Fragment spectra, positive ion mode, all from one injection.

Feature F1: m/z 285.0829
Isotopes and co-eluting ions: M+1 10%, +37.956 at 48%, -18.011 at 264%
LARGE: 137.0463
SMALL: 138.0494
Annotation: The ion is C10H13N4O6+. RT = 3.6 min Collision energy 35.

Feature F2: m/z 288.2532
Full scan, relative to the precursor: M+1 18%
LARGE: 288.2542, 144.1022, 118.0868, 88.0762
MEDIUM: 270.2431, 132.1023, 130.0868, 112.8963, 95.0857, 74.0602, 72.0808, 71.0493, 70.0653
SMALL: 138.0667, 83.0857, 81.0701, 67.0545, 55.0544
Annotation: C16H34NO3+; most likely C16H33NO3 as [M+H]+. No structure assigned. RT = 3.2 min Collision energy 35.

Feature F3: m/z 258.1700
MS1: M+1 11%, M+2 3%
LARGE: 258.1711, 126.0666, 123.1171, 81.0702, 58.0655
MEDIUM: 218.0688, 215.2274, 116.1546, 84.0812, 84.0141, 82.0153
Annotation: C13H24NO4+; most likely C13H23NO4 as [M+H]+. No structure assigned. RT = 3.8 min Collision energy 35.
Possible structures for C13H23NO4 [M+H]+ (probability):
4-oxo-4-(2,2,6,6-tetramethylpiperidin-4-yl)oxybutanoic acid, CC1(C)CC(OC(=O)CCC(=O)O)CC(C)(C)N1, p=22%
COC(=O)CC(=O)OC1CC(C)(C)NC(C)(C)C1, p=7%
not listed, p=71%

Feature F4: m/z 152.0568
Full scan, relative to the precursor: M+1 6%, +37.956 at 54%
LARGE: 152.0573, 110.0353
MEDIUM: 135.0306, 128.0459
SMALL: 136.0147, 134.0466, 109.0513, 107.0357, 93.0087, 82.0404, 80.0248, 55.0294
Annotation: Level 2: guanine | C5H5N5O | [M+H]+ | Nc1nc2nc[nH]c2c(=O)[nH]1. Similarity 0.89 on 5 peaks. RT = 3.8 min Collision energy 35.

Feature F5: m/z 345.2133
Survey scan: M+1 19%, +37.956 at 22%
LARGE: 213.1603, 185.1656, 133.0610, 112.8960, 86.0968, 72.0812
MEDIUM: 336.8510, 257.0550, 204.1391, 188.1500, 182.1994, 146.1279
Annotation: C15H29N4O5+; most likely C15H28N4O5 as [M+H]+. No structure assigned. RT = 3.2 min Collision energy 35.
Possible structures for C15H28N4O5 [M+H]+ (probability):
Val-Leu-Asn, CC(C)CC(NC(=O)C(N)C(C)C)C(=O)NC(CC(N)=O)C(=O)O, p=21%
Val-Ile-Asn, CCC(C)C(NC(=O)C(N)C(C)C)C(=O)NC(CC(N)=O)C(=O)O, p=8%
not listed, p=71%

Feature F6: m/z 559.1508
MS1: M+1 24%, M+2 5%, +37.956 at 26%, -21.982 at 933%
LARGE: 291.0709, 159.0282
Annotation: The ion is C20H24N8NaO10+. Another ion of the same compound would help confirm this. RT = 3.6 min Collision energy 35.

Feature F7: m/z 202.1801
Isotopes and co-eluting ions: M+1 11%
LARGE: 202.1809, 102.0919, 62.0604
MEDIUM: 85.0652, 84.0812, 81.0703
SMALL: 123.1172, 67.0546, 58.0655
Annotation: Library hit: 4-Hydroxy-1-(2-hydroxyethyl)-2,2,6,6-tetramethylpiperidine; C11H23NO2; [M+H]+; CC1(C)CC(O)CC(C)(C)N1CCO. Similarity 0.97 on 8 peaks. RT = 3.4 min Collision energy 35.

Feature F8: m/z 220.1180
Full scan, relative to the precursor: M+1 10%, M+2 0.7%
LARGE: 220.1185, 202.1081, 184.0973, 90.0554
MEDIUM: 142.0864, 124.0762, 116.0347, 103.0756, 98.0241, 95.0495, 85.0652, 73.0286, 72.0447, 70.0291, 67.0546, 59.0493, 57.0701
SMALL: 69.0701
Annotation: [M+H]+ of pantothenic acid (C9H17NO5); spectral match. CC(C)(CO)C(O)C(=O)NCCC(=O)O. RT = 3.1 min Collision energy 35.

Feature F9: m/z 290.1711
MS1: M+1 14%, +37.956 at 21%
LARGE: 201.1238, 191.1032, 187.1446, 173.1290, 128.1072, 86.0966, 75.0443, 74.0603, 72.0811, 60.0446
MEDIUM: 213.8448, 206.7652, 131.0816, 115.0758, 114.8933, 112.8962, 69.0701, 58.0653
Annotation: Fragments: 201.1238 C9H17N2O3+, 187.1446 C9H19N2O2+, 173.1290 C8H17N2O2+, 86.0966 C5H12N+, 74.0603 C3H8NO+, 72.0811 C4H10N+. C12H24N3O5+; most likely C12H23N3O5 as [M+H]+. No structure assigned. RT = 3.2 min Collision energy 35.

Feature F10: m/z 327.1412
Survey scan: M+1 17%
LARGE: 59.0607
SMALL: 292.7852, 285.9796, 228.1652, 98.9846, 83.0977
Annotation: No annotation. RT = 3.8 min Collision energy 35.

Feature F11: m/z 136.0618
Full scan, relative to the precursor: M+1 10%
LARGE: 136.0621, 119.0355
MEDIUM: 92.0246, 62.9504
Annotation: Assigned ions: 119.0355 C5H3N4+, 92.0246 C4H2N3+. The ion is C5H6N5+. RT = 3.4 min Collision energy 35.

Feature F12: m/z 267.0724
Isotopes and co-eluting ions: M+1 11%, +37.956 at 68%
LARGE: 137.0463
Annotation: C10H11N4O5+; most likely C10H10N4O5 as [M+H]+. No structure assigned. RT = 3.6 min Collision energy 35.
Possible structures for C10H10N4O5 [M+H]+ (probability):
O=CC(CO)OC(C=O)n1cnc2c(=O)[nH]cnc21, p=15%
not listed, p=85%

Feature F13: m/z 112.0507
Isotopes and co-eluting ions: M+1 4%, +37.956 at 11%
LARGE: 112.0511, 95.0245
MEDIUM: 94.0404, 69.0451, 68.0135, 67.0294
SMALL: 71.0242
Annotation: Putatively Cytosine (C4H5N3O, [M+H]+): N=c1ccnc(O)[nH]1. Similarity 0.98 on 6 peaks. RT = 3.2 min Collision energy 35.

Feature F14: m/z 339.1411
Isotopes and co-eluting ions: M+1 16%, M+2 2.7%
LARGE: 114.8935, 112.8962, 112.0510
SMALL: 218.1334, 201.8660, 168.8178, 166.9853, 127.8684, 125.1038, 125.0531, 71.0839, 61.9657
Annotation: Not annotated. RT = 3.3 min Collision energy 35.

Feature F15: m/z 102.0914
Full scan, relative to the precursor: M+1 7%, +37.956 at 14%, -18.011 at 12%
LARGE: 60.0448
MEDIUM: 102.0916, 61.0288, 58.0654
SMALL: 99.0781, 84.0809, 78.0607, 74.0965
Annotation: Peaks explained: 60.0448 C2H6NO+, 58.0654 C3H8N+. The ion is C5H12NO+. Possibly formed in the source. RT = 3.4 min Collision energy 35.

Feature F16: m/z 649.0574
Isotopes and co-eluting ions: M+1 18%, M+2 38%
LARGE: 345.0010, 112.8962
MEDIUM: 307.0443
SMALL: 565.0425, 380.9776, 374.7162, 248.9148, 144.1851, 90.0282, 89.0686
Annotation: Unassigned. RT = 3.7 min Collision energy 35.

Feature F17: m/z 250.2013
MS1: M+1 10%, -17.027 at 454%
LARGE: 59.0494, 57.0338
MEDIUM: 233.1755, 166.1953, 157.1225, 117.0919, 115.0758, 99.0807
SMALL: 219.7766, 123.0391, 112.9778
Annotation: Best ion formula, uncertain: C12H28NO4+. RT = 3.9 min Collision energy 35.
Possible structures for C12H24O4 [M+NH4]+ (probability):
C=CCOCC(C)OCC(C)OCC(C)O, p=31%
2-[2-(2-prop-2-enoxypropoxy)propoxy]propan-1-ol, C=CCOC(C)COC(C)COC(C)CO, p=5%
not listed, p=64%

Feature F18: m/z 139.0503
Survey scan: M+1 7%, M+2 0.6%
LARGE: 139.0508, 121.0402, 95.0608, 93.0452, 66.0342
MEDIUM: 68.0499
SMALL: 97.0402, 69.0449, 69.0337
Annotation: Peaks explained: 121.0402 C6H5N2O+, 95.0608 C5H7N2+, 93.0452 C5H5N2+. Urocanic acid, C6H6N2O2, [M+H]+, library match (level 2). SMILES O=C(O)C=Cc1cnc[nH]1. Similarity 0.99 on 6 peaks. RT = 3.3 min Collision energy 35.

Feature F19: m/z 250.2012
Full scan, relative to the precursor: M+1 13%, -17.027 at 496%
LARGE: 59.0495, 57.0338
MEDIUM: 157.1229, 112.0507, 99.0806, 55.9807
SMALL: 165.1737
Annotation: Best ion formula, uncertain: C12H28NO4+. RT = 3.3 min Collision energy 35.

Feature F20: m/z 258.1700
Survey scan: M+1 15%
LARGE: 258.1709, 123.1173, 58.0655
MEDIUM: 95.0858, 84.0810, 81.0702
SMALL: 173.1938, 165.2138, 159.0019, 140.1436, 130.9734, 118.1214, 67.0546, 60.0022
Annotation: The ion is C13H24NO4+. RT = 3.1 min Collision energy 35.

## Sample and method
Organism: Vibrio cholerae
MS platform: Thermo Fusion Orbitrap
Method: hilic pos
Material: bacterial cells
Strain: N16961 background
Dataset: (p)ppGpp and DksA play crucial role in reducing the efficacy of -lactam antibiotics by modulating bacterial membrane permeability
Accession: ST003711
